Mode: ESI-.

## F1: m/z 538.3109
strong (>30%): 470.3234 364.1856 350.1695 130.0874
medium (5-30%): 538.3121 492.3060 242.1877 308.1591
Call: The ion is C25H45N3NaO8-. Another ion of the same compound would help confirm this.
Fragment ions: 538.3121 C25H45N3NaO8- (precursor) | 492.3060 C24H43N3NaO6- (loss of CH2O2) | 470.3234 C24H44N3O6- (loss of CHNaO2) | 364.1856 C16H27N3NaO5- | 350.1695 C15H25N3NaO5- | 308.1591 C13H23N3NaO4- | 242.1877 C12H24N3O2- | 130.0874 C6H12NO2-

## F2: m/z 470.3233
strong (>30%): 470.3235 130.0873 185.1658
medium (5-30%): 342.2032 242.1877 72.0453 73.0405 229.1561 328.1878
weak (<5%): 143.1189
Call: The ion is C24H44N3O6-.
Fragment ions: 470.3235 C24H44N3O6- (precursor) | 342.2032 C16H28N3O5- | 328.1878 C15H26N3O5- | 242.1877 C12H24N3O2- | 229.1561 C11H21N2O3- | 185.1658 C10H21N2O- | 143.1189 C7H15N2O- | 130.0873 C6H12NO2- | 73.0405 C2H5N2O- | 72.0453 C3H6NO-

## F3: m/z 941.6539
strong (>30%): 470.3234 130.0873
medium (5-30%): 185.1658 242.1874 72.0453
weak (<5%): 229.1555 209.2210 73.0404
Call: The ion is C48H89N6O12-. Another ion of the same compound would help confirm this.
Fragment ions: 470.3234 C24H44N3O6- | 242.1874 C12H24N3O2- | 229.1555 C11H21N2O3- | 185.1658 C10H21N2O- | 130.0873 C6H12NO2- | 72.0453 C3H6NO-

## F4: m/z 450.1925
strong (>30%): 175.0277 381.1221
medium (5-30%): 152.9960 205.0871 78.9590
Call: No annotation.

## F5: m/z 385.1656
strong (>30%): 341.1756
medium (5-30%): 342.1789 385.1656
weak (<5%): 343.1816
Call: Likely formula C22H26O6 ([M-H]-, ion C22H25O6-).
Fragment ions: 385.1656 C22H25O6- (precursor) | 341.1756 C21H25O4- (loss of CO2)

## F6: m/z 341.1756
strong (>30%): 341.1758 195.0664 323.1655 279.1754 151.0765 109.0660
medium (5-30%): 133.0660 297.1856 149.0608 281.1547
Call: The ion is C21H25O4-.
Fragment ions: 341.1758 C21H25O4- (precursor) | 323.1655 C21H23O3- (loss of H2O) | 297.1856 C20H25O2- (loss of CO2) | 281.1547 C19H21O2- (loss of C2H4O2) | 279.1754 C20H23O- (loss of CH2O3) | 195.0664 C10H11O4- | 151.0765 C9H11O2- | 149.0608 C9H9O2- | 133.0660 C9H9O- | 109.0660 C7H9O-

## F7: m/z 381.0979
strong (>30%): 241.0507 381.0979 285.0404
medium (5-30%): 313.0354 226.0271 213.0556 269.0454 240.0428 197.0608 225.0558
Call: Likely formula C21H18O7 ([M-H]-, ion C21H17O7-).
Possible structures for C21H18O7 [M-H]- (probability): mollicellin B, Cc1cc(O)c(C=O)c2c1C(=O)Oc1c(cc3c(c1C)C(=O)CC(C)(C)O3)O2: 0.10 | something else: 0.90
Fragment ions: 381.0979 C21H17O7- (precursor) | 313.0354 C16H9O7- (loss of C5H8) | 285.0404 C15H9O6- (loss of C6H8O) | 269.0454 C15H9O5- | 241.0507 C14H9O4- | 225.0558 C14H9O3- | 213.0556 C13H9O3- | 197.0608 C13H9O2-

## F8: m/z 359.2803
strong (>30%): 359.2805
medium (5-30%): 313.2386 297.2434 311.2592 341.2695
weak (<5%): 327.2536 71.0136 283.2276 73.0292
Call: The ion is C20H39O5-.
Fragment ions: 359.2805 C20H39O5- (precursor) | 341.2695 C20H37O4- (loss of H2O) | 327.2536 C19H35O4- (loss of CH4O) | 313.2386 C18H33O4- (loss of C2H6O) | 311.2592 C19H35O3- (loss of CH4O2) | 297.2434 C18H33O3- (loss of C2H6O2) | 283.2276 C17H31O3- (loss of C3H8O2) | 73.0292 C3H5O2- | 71.0136 C3H3O2-

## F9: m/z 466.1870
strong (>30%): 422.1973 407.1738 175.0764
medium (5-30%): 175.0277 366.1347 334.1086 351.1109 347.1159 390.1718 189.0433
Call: Likely formula C26H29NO7 ([M-H]-, ion C26H28NO7-).
Fragment ions: 422.1973 C25H28NO5- (loss of CO2) | 407.1738 C24H25NO5-• | 390.1718 C24H24NO4- (loss of C2H4O3) | 366.1347 C21H20NO5- | 351.1109 C20H17NO5-• | 347.1159 C21H17NO4-• | 334.1086 C20H16NO4- | 175.0764 C11H11O2- | 175.0277 C9H5NO3-•

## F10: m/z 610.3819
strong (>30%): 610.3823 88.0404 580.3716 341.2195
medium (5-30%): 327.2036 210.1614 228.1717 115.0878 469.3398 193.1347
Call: The ion is C30H52N5O8-.
Fragment ions: 610.3823 C30H52N5O8- (precursor) | 580.3716 C29H50N5O7- (loss of CH2O) | 469.3398 C24H45N4O5- | 341.2195 C16H29N4O4- | 327.2036 C15H27N4O4- | 228.1717 C11H22N3O2- | 210.1614 C11H20N3O- | 193.1347 C11H17N2O- | 115.0878 C5H11N2O- | 88.0404 C3H6NO2-

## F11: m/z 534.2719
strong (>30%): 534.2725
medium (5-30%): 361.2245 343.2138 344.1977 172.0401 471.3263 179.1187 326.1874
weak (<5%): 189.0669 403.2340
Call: Likely formula C29H37N5O5 ([M-H]-, ion C29H36N5O5-).
Fragment ions: 534.2725 C29H36N5O5- (precursor) | 403.2340 C21H31N4O4- | 361.2245 C19H29N4O3- | 344.1977 C19H26N3O3- | 343.2138 C19H27N4O2- | 326.1874 C19H24N3O2- | 189.0669 C10H9N2O2- | 179.1187 C10H15N2O- | 172.0401 C10H6NO2-

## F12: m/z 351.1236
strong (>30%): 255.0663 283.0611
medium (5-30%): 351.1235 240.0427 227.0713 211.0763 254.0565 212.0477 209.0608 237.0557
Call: The ion is C21H19O5-.
Fragment ions: 351.1235 C21H19O5- (precursor) | 283.0611 C16H11O5- (loss of C5H8) | 255.0663 C15H11O4- (loss of C6H8O) | 240.0427 C14H8O4-• | 237.0557 C15H9O3- | 227.0713 C14H11O3- | 211.0763 C14H11O2- | 209.0608 C14H9O2-

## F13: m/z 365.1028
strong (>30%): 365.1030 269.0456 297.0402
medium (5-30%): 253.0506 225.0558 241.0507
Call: The ion is C21H17O6-.
Fragment ions: 365.1030 C21H17O6- (precursor) | 297.0402 C16H9O6- (loss of C5H8) | 269.0456 C15H9O5- (loss of C6H8O) | 253.0506 C15H9O4- | 241.0507 C14H9O4- | 225.0558 C14H9O3-

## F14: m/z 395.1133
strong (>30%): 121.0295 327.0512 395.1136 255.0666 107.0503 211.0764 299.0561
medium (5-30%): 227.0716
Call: The ion is C22H19O7-.
Fragment ions: 395.1136 C22H19O7- (precursor) | 327.0512 C17H11O7- (loss of C5H8) | 299.0561 C16H11O6- (loss of C6H8O) | 255.0666 C15H11O4- | 227.0716 C14H11O3- | 211.0764 C14H11O2- | 121.0295 C7H5O2- | 107.0503 C7H7O-

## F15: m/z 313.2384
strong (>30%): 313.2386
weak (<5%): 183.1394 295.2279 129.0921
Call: The ion is C18H33O4-. Likely class: Fatty Acyls.
Fragment ions: 313.2386 C18H33O4- (precursor) | 295.2279 C18H31O3- (loss of H2O) | 183.1394 C11H19O2- | 129.0921 C7H13O2-

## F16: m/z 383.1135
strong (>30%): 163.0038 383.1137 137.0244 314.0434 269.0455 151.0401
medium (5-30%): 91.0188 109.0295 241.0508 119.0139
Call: The ion is C21H19O7-.
Fragment ions: 383.1137 C21H19O7- (precursor) | 314.0434 C16H10O7-• | 269.0455 C15H9O5- | 241.0508 C14H9O4- | 151.0401 C8H7O3- | 137.0244 C7H5O3- | 109.0295 C6H5O2-

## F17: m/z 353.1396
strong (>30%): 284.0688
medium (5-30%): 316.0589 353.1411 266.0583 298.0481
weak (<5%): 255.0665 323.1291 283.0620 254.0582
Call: Likely formula C21H22O5 ([M-H]-, ion C21H21O5-).
Fragment ions: 353.1411 C21H21O5- (precursor) | 284.0688 C16H12O5-• | 255.0665 C15H11O4- (loss of C6H10O)

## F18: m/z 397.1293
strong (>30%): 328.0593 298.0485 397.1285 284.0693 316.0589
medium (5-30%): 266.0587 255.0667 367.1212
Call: The ion is C22H21O7-.
Fragment ions: 397.1285 C22H21O7- (precursor) | 328.0593 C17H12O7-• | 316.0589 C16H12O7-• | 298.0485 C16H10O6-• | 284.0693 C16H12O5-• | 266.0587 C16H10O4-• | 255.0667 C15H11O4-

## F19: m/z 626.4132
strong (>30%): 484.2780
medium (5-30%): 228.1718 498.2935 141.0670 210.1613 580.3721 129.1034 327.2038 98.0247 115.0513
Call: The ion is C31H56N5O8-.
Fragment ions: 580.3721 C29H50N5O7- (loss of C2H6O) | 498.2935 C23H40N5O7- | 484.2780 C22H38N5O7- | 327.2038 C15H27N4O4- | 228.1718 C11H22N3O2- | 210.1613 C11H20N3O- | 141.0670 C6H9N2O2- | 129.1034 C6H13N2O- | 115.0513 C4H7N2O2- | 98.0247 C4H4NO2-

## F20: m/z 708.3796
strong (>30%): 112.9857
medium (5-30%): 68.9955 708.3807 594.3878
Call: The ion is C32H55N5NaO11-. Another ion of the same compound would help confirm this.
Fragment ions: 708.3807 C32H55N5NaO11- (precursor) | 594.3878 C30H52N5O7- | 112.9857 C2H2NaO4- | 68.9955 CH2NaO2-

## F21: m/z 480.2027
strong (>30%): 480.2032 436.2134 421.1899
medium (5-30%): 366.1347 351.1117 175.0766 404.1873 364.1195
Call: Likely formula C27H31NO7 ([M-H]-, ion C27H30NO7-).
Fragment ions: 480.2032 C27H30NO7- (precursor) | 436.2134 C26H30NO5- (loss of CO2) | 421.1899 C25H27NO5-• | 404.1873 C25H26NO4- (loss of C2H4O3) | 366.1347 C21H20NO5- | 364.1195 C21H18NO5- | 351.1117 C20H17NO5-• | 175.0766 C11H11O2-

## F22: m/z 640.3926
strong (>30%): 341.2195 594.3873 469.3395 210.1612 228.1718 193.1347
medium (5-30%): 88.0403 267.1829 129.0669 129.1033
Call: The ion is C31H54N5O9-. Likely class: Peptidomimetics.
Fragment ions: 594.3873 C30H52N5O7- (loss of CH2O2) | 341.2195 C16H29N4O4- | 267.1829 C13H23N4O2- | 228.1718 C11H22N3O2- | 210.1612 C11H20N3O- | 193.1347 C11H17N2O- | 129.1033 C6H13N2O- | 129.0669 C5H9N2O2- | 88.0403 C3H6NO2-

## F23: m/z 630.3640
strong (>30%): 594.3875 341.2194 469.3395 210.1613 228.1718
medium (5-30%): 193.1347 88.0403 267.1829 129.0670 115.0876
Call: Likely formula C30H53N5O7 ([M+Cl]-, ion C30H53ClN5O7-). Likely class: Peptidomimetics.
Possible structures for C30H53N5O7 [M+Cl]- (probability): emericellamide D, CCCCCCC(C)C1CC(=O)NCC(=O)NC(C(C)C)C(=O)NC(CC(C)C)C(=O)NC(C)C(=O)NC(C)C(=O)O1: 0.14 | emericellamide C, CCCCCCCC1OC(=O)C(C)NC(=O)C(C)NC(=O)C(CC(C)C)NC(=O)C(C(C)C)NC(=O)CNC(=O)C1C: 0.11 | CCCCCCCCC1CC(=O)NCC(=O)NC(C(C)C)C(=O)NC(CC(C)C)C(=O)NC(C)C(=O)NC(C)C(=O)O1 (in silico): 0.09 | CCCCCCC(C)C1OC(=O)CNC(=O)C(C)NC(=O)C(CC(C)C)NC(=O)C(C(C)C)NC(=O)CNC(=O)C1C: 0.04 | something else: 0.62
Fragment ions: 594.3875 C30H52N5O7- (loss of HCl) | 469.3395 C24H45N4O5- | 341.2194 C16H29N4O4- | 267.1829 C13H23N4O2- | 228.1718 C11H22N3O2- | 210.1613 C11H20N3O- | 193.1347 C11H17N2O- | 129.0670 C5H9N2O2- | 115.0876 C5H11N2O- | 88.0403 C3H6NO2-

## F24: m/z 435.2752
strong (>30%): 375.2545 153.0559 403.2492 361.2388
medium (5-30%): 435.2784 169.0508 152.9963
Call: The ion is C25H39O6-.
Fragment ions: 435.2784 C25H39O6- (precursor) | 403.2492 C24H35O5- (loss of CH4O) | 375.2545 C23H35O4- (loss of C2H4O2) | 361.2388 C22H33O4- (loss of C3H6O2) | 169.0508 C8H9O4- | 153.0559 C8H9O3-

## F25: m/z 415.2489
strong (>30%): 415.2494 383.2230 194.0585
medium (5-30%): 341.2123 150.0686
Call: The ion is C25H35O5-.
Fragment ions: 415.2494 C25H35O5- (precursor) | 383.2230 C24H31O4- (loss of CH4O) | 341.2123 C22H29O3- (loss of C3H6O2) | 194.0585 C10H10O4-•

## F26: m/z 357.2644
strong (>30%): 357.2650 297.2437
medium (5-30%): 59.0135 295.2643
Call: The ion is C20H37O5-.
Fragment ions: 357.2650 C20H37O5- (precursor) | 297.2437 C18H33O3- (loss of C2H4O2) | 295.2643 C19H35O2- (loss of CH2O3) | 59.0135 C2H3O2-

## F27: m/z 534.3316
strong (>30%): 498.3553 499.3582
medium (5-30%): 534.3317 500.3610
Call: Likely formula C26H49N3O6 ([M+Cl]-, ion C26H49ClN3O6-). Another ion of the same compound would help confirm this.
Fragment ions: 534.3317 C26H49ClN3O6- (precursor) | 498.3553 C26H48N3O6- (loss of HCl)

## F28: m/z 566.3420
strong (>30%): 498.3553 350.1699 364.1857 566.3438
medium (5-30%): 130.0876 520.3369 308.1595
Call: The ion is C27H49N3NaO8-. Another ion of the same compound would help confirm this.
Fragment ions: 566.3438 C27H49N3NaO8- (precursor) | 520.3369 C26H47N3NaO6- (loss of CH2O2) | 498.3553 C26H48N3O6- (loss of CHNaO2) | 364.1857 C16H27N3NaO5- | 350.1699 C15H25N3NaO5- | 308.1595 C13H23N3NaO4- | 130.0876 C6H12NO2-

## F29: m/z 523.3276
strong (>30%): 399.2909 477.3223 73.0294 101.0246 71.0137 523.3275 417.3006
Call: The ion is C29H47O8-.
Fragment ions: 523.3275 C29H47O8- (precursor) | 477.3223 C28H45O6- (loss of CH2O2) | 417.3006 C26H41O4- | 399.2909 C26H39O3- | 101.0246 C4H5O3- | 73.0294 C3H5O2- | 71.0137 C3H3O2-

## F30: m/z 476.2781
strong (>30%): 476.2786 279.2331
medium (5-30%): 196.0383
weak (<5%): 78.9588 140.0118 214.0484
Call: The ion is C25H38N3O6-. May be an in-source fragment.
Fragment ions: 476.2786 C25H38N3O6- (precursor) | 279.2331 C18H31O2-

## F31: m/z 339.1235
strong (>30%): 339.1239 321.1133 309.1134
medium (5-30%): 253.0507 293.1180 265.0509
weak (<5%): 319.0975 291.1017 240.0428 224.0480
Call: The ion is C20H19O5-.
Fragment ions: 339.1239 C20H19O5- (precursor) | 321.1133 C20H17O4- (loss of H2O) | 309.1134 C19H17O4- (loss of CH2O) | 293.1180 C19H17O3- (loss of CH2O2) | 291.1017 C19H15O3- (loss of CH4O2) | 265.0509 C16H9O4- (loss of C4H10O) | 253.0507 C15H9O4- (loss of C5H10O)

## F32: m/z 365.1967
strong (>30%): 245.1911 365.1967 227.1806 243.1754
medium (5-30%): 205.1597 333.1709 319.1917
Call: The ion is C20H29O6-.
Fragment ions: 365.1967 C20H29O6- (precursor) | 333.1709 C19H25O5- (loss of CH4O) | 319.1917 C19H27O4- (loss of CH2O2) | 245.1911 C17H25O- | 243.1754 C17H23O- | 227.1806 C17H23- | 205.1597 C14H21O-

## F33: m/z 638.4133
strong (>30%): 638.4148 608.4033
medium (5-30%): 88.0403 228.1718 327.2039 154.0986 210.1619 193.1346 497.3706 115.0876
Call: The ion is C32H56N5O8-.
Fragment ions: 638.4148 C32H56N5O8- (precursor) | 608.4033 C31H54N5O7- (loss of CH2O) | 497.3706 C26H49N4O5- | 327.2039 C15H27N4O4- | 228.1718 C11H22N3O2- | 210.1619 C11H20N3O- | 193.1346 C11H17N2O- | 154.0986 C7H12N3O- | 115.0876 C5H11N2O- | 88.0403 C3H6NO2-

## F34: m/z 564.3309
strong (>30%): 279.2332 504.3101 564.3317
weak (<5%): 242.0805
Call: Likely formula C26H50NO7P ([M+HCOO]-, ion C27H51NO9P-).
Fragment ions: 564.3317 C27H51NO9P- (precursor) | 504.3101 C25H47NO7P- (loss of C2H4O2) | 279.2332 C18H31O2-

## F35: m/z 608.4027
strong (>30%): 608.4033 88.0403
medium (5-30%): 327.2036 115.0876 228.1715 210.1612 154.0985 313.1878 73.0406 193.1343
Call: Likely formula C31H55N5O7 ([M-H]-, ion C31H54N5O7-). Likely class: Peptidomimetics.
Possible structures for C31H55N5O7 [M-H]- (probability): CCCCCCCCCC1CC(O)=NCC(O)=NC(C(C)C)C(O)=NC(CC(C)C)C(O)=NC(C)C(O)=NC(C)C(=O)O1: 0.06 | CCCCCCCC(C)C1CC(=O)NCC(=O)NC(C(C)C)C(=O)NC(CC(C)C)C(=O)NC(C)C(=O)NC(C)C(=O)O1 (in silico): 0.04 | something else: 0.90
Fragment ions: 608.4033 C31H54N5O7- (precursor) | 327.2036 C15H27N4O4- | 313.1878 C14H25N4O4- | 228.1715 C11H22N3O2- | 210.1612 C11H20N3O- | 193.1343 C11H17N2O- | 154.0985 C7H12N3O- | 115.0876 C5H11N2O- | 88.0403 C3H6NO2- | 73.0406 C2H5N2O-

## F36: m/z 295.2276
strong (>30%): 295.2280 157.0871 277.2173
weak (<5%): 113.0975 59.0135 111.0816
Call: The ion is C18H31O3-. Likely class: Fatty Acyls.
Fragment ions: 295.2280 C18H31O3- (precursor) | 277.2173 C18H29O2- (loss of H2O) | 157.0871 C8H13O3- | 113.0975 C7H13O- | 59.0135 C2H3O2-

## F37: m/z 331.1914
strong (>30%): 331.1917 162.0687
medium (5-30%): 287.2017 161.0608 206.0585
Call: Likely formula C20H28O4 ([M-H]-, ion C20H27O4-).
Possible structures for C20H28O4 [M-H]- (probability): CC(C)=CCCC(C)C1CCC(C)c2c1cc(C(=O)O)c(O)c2O: 0.23 | Carnosic acid, CC(C)c1cc2c(c(O)c1O)C1(C(=O)O)CCCC(C)(C)C1CC2: 0.06 | CC(=CCCC(C)C1CCC(C)C2=C1C(=O)C(C)CC2=O)C(=O)O: 0.04 | C=C(C)C(O)CCC(C)C1CCC(C)c2c(O)cc(C(=O)O)cc21: 0.03 | something else: 0.64
Fragment ions: 331.1917 C20H27O4- (precursor) | 287.2017 C19H27O2- (loss of CO2) | 206.0585 C11H10O4-• | 162.0687 C10H10O2-• | 161.0608 C10H9O2-

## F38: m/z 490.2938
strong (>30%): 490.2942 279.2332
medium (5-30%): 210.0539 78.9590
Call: Likely formula C24H46NO7P ([M-H]-, ion C24H45NO7P-). Likely class: Glycerophospholipids.
Possible structures for C24H46NO7P [M-H]- (probability): CCCCCC=CCC=CCCCCCCCC(=O)OCC(O)COP(=O)(O)OCCNC (in silico): 0.17 | CCCCCC=CCC=CCCCCCCCC(=O)NCCCOP(=O)(O)OCC(O)CO: 0.06 | CCCCCC=CCC=CCCCCCCCC(=O)OC(CO)COP(=O)(O)OCCNC (in silico): 0.03 | something else: 0.74
Fragment ions: 490.2942 C24H45NO7P- (precursor) | 279.2332 C18H31O2- | 210.0539 C6H13NO5P- | 78.9590 O3P-
